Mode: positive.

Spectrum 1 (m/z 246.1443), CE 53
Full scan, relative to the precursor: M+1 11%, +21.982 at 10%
dominant (> 70 %) at m/z 84.081 [C5H10N+].
minor (10–30 %) at m/z 72.045 [C3H6NO+] 246.145 [precursor] 165.963 196.975 56.050 [C3H6N+] 103.909.
-> The ion is C10H20N3O4+. Elutes at 944 s.

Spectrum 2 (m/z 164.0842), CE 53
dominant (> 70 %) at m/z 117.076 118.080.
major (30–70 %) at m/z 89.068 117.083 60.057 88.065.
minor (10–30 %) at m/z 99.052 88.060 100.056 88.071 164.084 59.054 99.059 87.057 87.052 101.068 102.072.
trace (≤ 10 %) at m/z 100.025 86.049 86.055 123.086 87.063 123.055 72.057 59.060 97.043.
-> No confident match or formula. Elutes at 966 s.

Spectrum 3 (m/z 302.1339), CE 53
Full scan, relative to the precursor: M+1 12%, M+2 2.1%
dominant (> 70 %) at m/z 96.068 170.093 [C7H12N3O2+].
major (30–70 %) at m/z 95.061 [C5H7N2+] 109.076 [C6H9N2+].
minor (10–30 %) at m/z 302.135 [precursor] 97.076 [C5H9N2+] 126.103 [C6H12N3+] 68.050 [C4H6N+] 83.060 [C4H7N2+].
trace (≤ 10 %) at m/z 57.034 [C3H5O+] 125.071 [C6H9N2O+] 54.034 [C3H4N+] 67.042 56.050 55.042 81.044 153.066 175.891.
-> The ion is C12H20N3O6+. Elutes at 1002 s.
Possible structures (probability): C[n+]1cc(CC(N)C(=O)O)n(C2OC(CO)C(O)C2O)c1 as [M]+, p=20% | Cn1cncc1CC(NC1OC(CO)C(O)C1O)C(=O)O as [M+H]+ (in silico), p=16% | none of these, p=64%

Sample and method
Sample origin: Rattus norvegicus
Instrument: Thermo Q Exactive Orbitrap
Sample: dose: 15 mg/kg/day; health: chronic social isolation (depression model); treatment: fluoxetine; time: 3 weeks treatment; material: serum; chromatography: HILIC; SeQuant ZIC-HILIC (150 x 2.1mm,5um)
Dataset: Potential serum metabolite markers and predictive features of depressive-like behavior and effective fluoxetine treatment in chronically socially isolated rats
